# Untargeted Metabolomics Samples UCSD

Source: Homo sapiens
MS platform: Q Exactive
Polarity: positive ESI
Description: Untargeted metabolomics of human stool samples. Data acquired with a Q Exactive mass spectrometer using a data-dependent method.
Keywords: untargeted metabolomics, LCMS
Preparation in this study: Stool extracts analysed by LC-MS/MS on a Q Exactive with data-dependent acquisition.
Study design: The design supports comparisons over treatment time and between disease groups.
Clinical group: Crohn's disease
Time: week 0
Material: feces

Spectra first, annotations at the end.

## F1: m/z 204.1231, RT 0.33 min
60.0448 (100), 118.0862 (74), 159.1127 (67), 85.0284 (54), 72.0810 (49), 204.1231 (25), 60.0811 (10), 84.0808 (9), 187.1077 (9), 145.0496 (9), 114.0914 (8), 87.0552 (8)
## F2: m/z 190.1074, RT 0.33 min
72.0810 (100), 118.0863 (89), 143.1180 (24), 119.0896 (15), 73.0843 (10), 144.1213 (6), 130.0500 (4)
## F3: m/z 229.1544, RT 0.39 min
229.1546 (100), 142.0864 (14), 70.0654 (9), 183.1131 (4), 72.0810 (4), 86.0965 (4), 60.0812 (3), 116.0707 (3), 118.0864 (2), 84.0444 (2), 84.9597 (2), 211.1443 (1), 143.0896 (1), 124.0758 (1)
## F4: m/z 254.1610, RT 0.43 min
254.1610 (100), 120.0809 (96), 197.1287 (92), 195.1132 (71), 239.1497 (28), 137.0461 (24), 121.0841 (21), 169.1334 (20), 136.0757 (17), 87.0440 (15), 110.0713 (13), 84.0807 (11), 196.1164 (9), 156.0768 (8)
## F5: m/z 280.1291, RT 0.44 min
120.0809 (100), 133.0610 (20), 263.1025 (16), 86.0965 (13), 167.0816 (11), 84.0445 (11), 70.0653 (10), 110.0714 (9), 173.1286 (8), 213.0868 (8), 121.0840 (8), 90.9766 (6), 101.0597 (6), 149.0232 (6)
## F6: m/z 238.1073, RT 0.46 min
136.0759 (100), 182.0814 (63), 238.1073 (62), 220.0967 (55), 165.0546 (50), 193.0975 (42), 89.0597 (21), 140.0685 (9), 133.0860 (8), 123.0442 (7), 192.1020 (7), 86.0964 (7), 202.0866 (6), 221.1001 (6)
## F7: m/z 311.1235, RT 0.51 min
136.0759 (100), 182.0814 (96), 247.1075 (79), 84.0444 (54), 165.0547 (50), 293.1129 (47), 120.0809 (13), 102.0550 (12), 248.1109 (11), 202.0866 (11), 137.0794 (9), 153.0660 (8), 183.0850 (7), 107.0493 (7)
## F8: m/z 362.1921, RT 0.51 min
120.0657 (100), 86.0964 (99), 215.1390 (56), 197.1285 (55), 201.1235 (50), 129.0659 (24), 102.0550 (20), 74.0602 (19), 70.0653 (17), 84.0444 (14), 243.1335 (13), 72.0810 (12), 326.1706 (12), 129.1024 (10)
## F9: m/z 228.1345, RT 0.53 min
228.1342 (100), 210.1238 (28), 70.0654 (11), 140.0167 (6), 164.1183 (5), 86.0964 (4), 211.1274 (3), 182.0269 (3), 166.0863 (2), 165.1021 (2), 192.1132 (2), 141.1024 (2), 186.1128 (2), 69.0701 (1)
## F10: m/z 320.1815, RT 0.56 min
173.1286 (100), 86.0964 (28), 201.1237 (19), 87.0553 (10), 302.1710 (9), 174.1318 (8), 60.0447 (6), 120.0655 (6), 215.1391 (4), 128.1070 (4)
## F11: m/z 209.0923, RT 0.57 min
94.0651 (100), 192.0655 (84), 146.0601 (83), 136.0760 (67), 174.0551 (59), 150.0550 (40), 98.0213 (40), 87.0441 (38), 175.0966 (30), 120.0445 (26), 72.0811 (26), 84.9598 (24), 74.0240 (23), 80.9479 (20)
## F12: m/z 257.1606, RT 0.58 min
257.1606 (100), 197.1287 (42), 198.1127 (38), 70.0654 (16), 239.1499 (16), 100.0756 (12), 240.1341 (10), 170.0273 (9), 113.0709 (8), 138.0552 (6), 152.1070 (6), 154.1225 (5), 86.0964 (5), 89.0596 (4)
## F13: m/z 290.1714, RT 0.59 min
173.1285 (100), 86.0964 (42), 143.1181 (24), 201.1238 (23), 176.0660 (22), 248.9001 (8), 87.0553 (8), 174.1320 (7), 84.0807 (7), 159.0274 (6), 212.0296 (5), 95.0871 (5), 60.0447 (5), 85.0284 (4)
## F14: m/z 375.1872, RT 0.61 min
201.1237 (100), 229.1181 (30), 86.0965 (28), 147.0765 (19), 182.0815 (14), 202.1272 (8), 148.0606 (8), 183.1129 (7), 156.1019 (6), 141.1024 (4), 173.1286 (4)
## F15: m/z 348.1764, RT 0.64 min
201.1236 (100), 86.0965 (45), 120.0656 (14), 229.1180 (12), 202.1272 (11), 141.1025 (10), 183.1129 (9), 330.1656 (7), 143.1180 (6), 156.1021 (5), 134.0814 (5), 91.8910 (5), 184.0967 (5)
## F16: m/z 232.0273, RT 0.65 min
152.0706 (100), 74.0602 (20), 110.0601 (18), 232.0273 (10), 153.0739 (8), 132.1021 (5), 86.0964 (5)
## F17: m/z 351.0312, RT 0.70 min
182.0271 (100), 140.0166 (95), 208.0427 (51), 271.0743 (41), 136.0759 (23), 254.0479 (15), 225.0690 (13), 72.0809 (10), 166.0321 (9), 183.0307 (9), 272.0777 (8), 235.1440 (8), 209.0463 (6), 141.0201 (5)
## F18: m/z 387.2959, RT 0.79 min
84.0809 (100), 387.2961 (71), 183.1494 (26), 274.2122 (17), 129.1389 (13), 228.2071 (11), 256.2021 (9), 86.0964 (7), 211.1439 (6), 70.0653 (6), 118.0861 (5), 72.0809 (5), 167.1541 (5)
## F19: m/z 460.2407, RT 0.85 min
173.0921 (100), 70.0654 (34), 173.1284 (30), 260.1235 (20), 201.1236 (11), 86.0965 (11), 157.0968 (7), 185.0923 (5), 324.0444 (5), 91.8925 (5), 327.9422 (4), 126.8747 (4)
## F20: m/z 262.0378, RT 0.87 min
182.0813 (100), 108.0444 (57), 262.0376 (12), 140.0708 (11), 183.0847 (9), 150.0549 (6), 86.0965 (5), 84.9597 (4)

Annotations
F1 (204.1231): The ion is C9H18NO4+.
Peak assignments: 60.0448: C2H6NO+; 60.0811: C3H10N+; 72.0810: C4H10N+; 84.0808: C5H10N+; 85.0284: C4H5O2+; 114.0914: C6H12NO+ (C3H6O3 lost); 118.0862: C5H12NO2+ (C4H6O2 lost); 145.0496: C6H9O4+ (C3H9N lost); 204.1231: precursor
F2 (190.1074): The ion is C8H16NO4+.
Peak assignments: 72.0810: C4H10N+; 118.0863: C5H12NO2+ (C3H4O2 lost); 130.0500: C5H8NO3+ (C3H8O lost)
F3 (229.1544): The ion is C11H21N2O3+. Class: Carboxylic acids and derivatives.
Peak assignments: 60.0812: C3H10N+; 70.0654: C4H8N+; 72.0810: C4H10N+; 84.0444: C4H6NO+; 86.0965: C5H12N+; 116.0707: C5H10NO2+; 118.0864: C5H12NO2+; 124.0758: C7H10NO+; 142.0864: C7H12NO2+ (C4H9NO lost); 183.1131: C9H15N2O2+ (C2H6O lost); 211.1443: C11H19N2O2+ (H2O lost); 229.1546: precursor
F4 (254.1610): Best ion formula, uncertain: C11H20N5O2+.
Peak assignments: 84.0807: C5H10N+; 87.0440: C4H7O2+; 110.0713: C5H8N3+; 120.0809: C8H10N+; 136.0757: C8H10NO+; 137.0461: C5H5N4O+; 156.0768: C6H10N3O2+ (C5H10N2 lost); 169.1334: C9H17N2O+ (C2H3N3O lost); 195.1132: C10H15N2O2+ (CH5N3 lost); 197.1287: C10H17N2O2+ (CH3N3 lost); 254.1610: precursor
F5 (280.1291): Best ion formula, uncertain: C13H18N3O4+. Class: Carboxylic acids and derivatives.
Peak assignments: 70.0653: C4H8N+; 84.0445: C4H6NO+; 86.0965: C5H12N+; 101.0597: C5H9O2+; 110.0714: C5H8N3+; 120.0809: C8H10N+; 133.0610: C4H9N2O3+; 149.0232: C8H5O3+; 167.0816: C8H11N2O2+; 213.0868: C9H13N2O4+ (C4H5N lost); 263.1025: C13H15N2O4+ (NH3 lost)
F6 (238.1073): C12H15NO4, [M+H]+: CCC(=O)NC(Cc1ccc(O)cc1)C(=O)O or an isomer (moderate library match).
Peak assignments: 86.0964: C5H12N+; 89.0597: C4H9O2+; 123.0442: C7H7O2+; 133.0860: C6H13O3+; 136.0759: C8H10NO+; 165.0546: C9H9O3+ (C3H7NO lost); 182.0814: C9H12NO3+ (C3H4O lost); 192.1020: C11H14NO2+ (CH2O2 lost); 220.0967: C12H14NO3+ (H2O lost); 238.1073: precursor
F7 (311.1235): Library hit: alpha-Glutamyl-Tyrosine; C14H18N2O6; [M+H]+; O=C(O)C(Cc1ccc(O)cc1)NC(=O)C(N)CCC(=O)O.
Peak assignments: 84.0444: C4H6NO+; 102.0550: C4H8NO2+ from *C(N)CCC(=O)O; 107.0493: C7H7O+ hydroxybenzyl; 120.0809: C8H10N+ phenylalanine immonium; 136.0759: C8H10NO+ tyrosine immonium; 153.0660: C7H9N2O2+; 165.0547: C9H9O3+ from *C(Cc1ccc(O)cc1)C(=O)O; 182.0814: C9H12NO3+ from *NC(Cc1ccc(O)cc1)C(=O)O; 202.0866: C12H12NO2+; 247.1075: C13H15N2O3+ (CH2O2 + H2O lost); 293.1129: C14H17N2O5+ (H2O lost)
F8 (362.1921): Likely formula C15H27N3O7 ([M+H]+, ion C15H28N3O7+). Class: Polypeptides.
Peak assignments: 70.0653: C4H8N+; 72.0810: C4H10N+; 74.0602: C3H8NO+; 84.0444: C4H6NO+; 86.0964: C5H12N+; 102.0550: C4H8NO2+; 120.0657: C4H10NO3+; 129.0659: C5H9N2O2+; 129.1024: C6H13N2O+; 197.1285: C10H17N2O2+; 201.1235: C9H17N2O3+; 215.1390: C10H19N2O3+; 243.1335: C11H19N2O4+; 326.1706: C15H24N3O5+ (2 H2O lost)
Candidates for C15H27N3O7 [M+H]+, with the chance of each: Ile-Glu-Thr, CCC(C)C(N)C(=O)NC(CCC(=O)O)C(=O)NC(C(=O)O)C(C)O 0.24; Leu-Glu-Thr, CC(C)CC(N)C(=O)NC(CCC(=O)O)C(=O)NC(C(=O)O)C(C)O 0.05; none of these 0.71
F9 (228.1345): Best ion formula, uncertain: C10H18N3O3+.
Peak assignments: 69.0701: C5H9+; 70.0654: C4H8N+; 86.0964: C5H12N+; 141.1024: C7H13N2O+ (C3H5NO2 lost); 164.1183: C9H14N3+ (CH2O2 + H2O lost); 165.1021: C9H13N2O+ (CH5NO2 lost); 166.0863: C9H12NO2+ (CH6N2O lost); 186.1128: C9H16NO3+ (CH2N2 lost); 192.1132: C10H14N3O+ (2 H2O lost); 210.1238: C10H16N3O2+ (H2O lost); 228.1342: precursor
F10 (320.1815): Likely formula C13H25N3O6 ([M+H]+, ion C13H26N3O6+).
Peak assignments: 60.0447: C2H6NO+; 86.0964: C5H12N+; 87.0553: C3H7N2O+; 120.0655: C4H10NO3+; 128.1070: C7H14NO+; 173.1286: C8H17N2O2+; 201.1237: C9H17N2O3+; 215.1391: C10H19N2O3+; 302.1710: C13H24N3O5+ (H2O lost)
Candidates for C13H25N3O6 [M+H]+, with the chance of each: Ser-Ile-Thr, CCC(C)C(NC(=O)C(N)CO)C(=O)NC(C(=O)O)C(C)O 0.43; Ser-Leu-Thr, CC(C)CC(NC(=O)C(N)CO)C(=O)NC(C(=O)O)C(C)O 0.07; none of these 0.50
F11 (209.0923): Level 3: C10H12N2O3 | [M+H]+ | Kynurenine or isomer | Nc1ccccc1C(=O)CC(N)C(=O)O.
Peak assignments: 74.0240: C2H4NO2+; 94.0651: C6H8N+; 120.0445: C7H6NO+ (C3H7NO2 lost); 136.0760: C8H10NO+ (C2H3NO2 lost); 146.0601: C9H8NO+ (CH5NO2 lost); 150.0550: C8H8NO2+ (C2H5NO lost); 174.0551: C10H8NO2+ (H2O + NH3 lost); 192.0655: C10H10NO3+ (NH3 lost)
F12 (257.1606): Likely formula C11H20N4O3 ([M+H]+, ion C11H21N4O3+).
Peak assignments: 70.0654: C4H8N+; 86.0964: C5H12N+; 100.0756: C5H10NO+; 113.0709: C5H9N2O+; 138.0552: C7H8NO2+; 152.1070: C9H14NO+; 154.1225: C9H16NO+; 197.1287: C10H17N2O2+ (CH4N2O lost); 198.1127: C10H16NO3+ (CH5N3 lost); 239.1499: C11H19N4O2+ (H2O lost); 240.1341: C11H18N3O3+ (NH3 lost); 257.1606: precursor
F13 (290.1714): Likely formula C12H23N3O5 ([M+H]+, ion C12H24N3O5+).
Peak assignments: 60.0447: C2H6NO+; 84.0807: C5H10N+; 85.0284: C4H5O2+; 86.0964: C5H12N+; 87.0553: C3H7N2O+; 143.1181: C7H15N2O+; 173.1285: C8H17N2O2+; 176.0660: C5H10N3O4+; 201.1238: C9H17N2O3+ (C3H7NO2 lost)
Candidates for C12H23N3O5 [M+H]+, with the chance of each: Leu-Ser-Ala, CC(C)CC(N)C(=O)NC(CO)C(=O)NC(C)C(=O)O 0.08; Ser-Leu-Ala, CC(C)CC(NC(=O)C(N)CO)C(=O)NC(C)C(=O)O 0.07; Gly-Leu-Thr, CC(C)CC(NC(=O)CN)C(=O)NC(C(=O)O)C(C)O 0.06; none of these 0.79
F14 (375.1872): Likely formula C15H26N4O7 ([M+H]+, ion C15H27N4O7+). Class: Polypeptides.
Peak assignments: 86.0965: C5H12N+; 141.1024: C7H13N2O+; 147.0765: C5H11N2O3+; 148.0606: C5H10NO4+; 156.1019: C8H14NO2+; 173.1286: C8H17N2O2+; 182.0815: C9H12NO3+; 183.1129: C9H15N2O2+; 201.1237: C9H17N2O3+; 229.1181: C10H17N2O4+
F15 (348.1764): Likely formula C14H25N3O7 ([M+H]+, ion C14H26N3O7+). Class: Polypeptides.
Peak assignments: 86.0965: C5H12N+; 120.0656: C4H10NO3+; 134.0814: C5H12NO3+; 141.1025: C7H13N2O+; 143.1180: C7H15N2O+; 156.1021: C8H14NO2+; 183.1129: C9H15N2O2+; 184.0967: C9H14NO3+; 201.1236: C9H17N2O3+; 229.1180: C10H17N2O4+; 330.1656: C14H24N3O6+ (H2O lost)
Candidates for C14H25N3O7 [M+H]+, with the chance of each: Asp-Leu-Thr, CC(C)CC(NC(=O)C(N)CC(=O)O)C(=O)NC(C(=O)O)C(C)O 0.13; Asp-Ile-Thr, CCC(C)C(NC(=O)C(N)CC(=O)O)C(=O)NC(C(=O)O)C(C)O 0.07; none of these 0.80
F16 (232.0273): The ion is C8H10NO5S+. Class: Organic sulfuric acids and derivatives.
Peak assignments: 110.0601: C6H8NO+; 152.0706: C8H10NO2+ (SO3 lost); 232.0273: precursor
F17 (351.0312): Likely formula C11H14N2O7S2 ([M+H]+, ion C11H15N2O7S2+). Class: Carboxylic acids and derivatives.
Peak assignments: 72.0809: C4H10N+; 136.0759: C8H10NO+; 140.0166: C6H6NOS+; 166.0321: C8H8NOS+; 182.0271: C8H8NO2S+; 208.0427: C10H10NO2S+; 225.0690: C10H13N2O2S+; 254.0479: C11H12NO4S+ (H3NO3S lost); 271.0743: C11H15N2O4S+ (SO3 lost)
Candidates for C11H14N2O7S2 [M+H]+, with the chance of each: CC(=O)Nc1ccc(OS(=O)(=O)O)c(SCC(N)C(=O)O)c1 (in silico) 0.20; none of these 0.80
F18 (387.2959): Likely formula C19H38N4O4 ([M+H]+, ion C19H39N4O4+). Class: Carboxylic acids and derivatives.
Peak assignments: 70.0653: C4H8N+; 72.0809: C4H10N+; 84.0809: C5H10N+; 86.0964: C5H12N+; 118.0861: C5H12NO2+; 129.1389: C7H17N2+; 167.1541: C10H19N2+; 183.1494: C10H19N2O+; 211.1439: C11H19N2O2+; 228.2071: C12H26N3O+; 256.2021: C13H26N3O2+; 274.2122: C13H28N3O3+; 387.2961: precursor
F19 (460.2407): Likely formula C19H33N5O8 ([M+H]+, ion C19H34N5O8+). Class: Polypeptides.
Peak assignments: 70.0654: C4H8N+; 86.0965: C5H12N+; 157.0968: C7H13N2O2+; 173.0921: C7H13N2O3+; 173.1284: C8H17N2O2+; 185.0923: C8H13N2O3+; 201.1236: C9H17N2O3+; 260.1235: C10H18N3O5+
F20 (262.0378): Likely formula C9H11NO6S ([M+H]+, ion C9H12NO6S+). Class: Organic sulfuric acids and derivatives.
Peak assignments: 108.0444: C6H6NO+; 140.0708: C7H10NO2+; 150.0549: C8H8NO2+; 182.0813: C9H12NO3+ (SO3 lost); 262.0376: precursor
Candidates for C9H11NO6S [M+H]+, with the chance of each: (4-acetamido-2-methoxyphenyl) hydrogen sulfate, COc1cc(NC(C)=O)ccc1OS(=O)(=O)O 0.28; COc1ccc(NC(C)=O)cc1OS(=O)(=O)O (in silico) 0.15; none of these 0.57
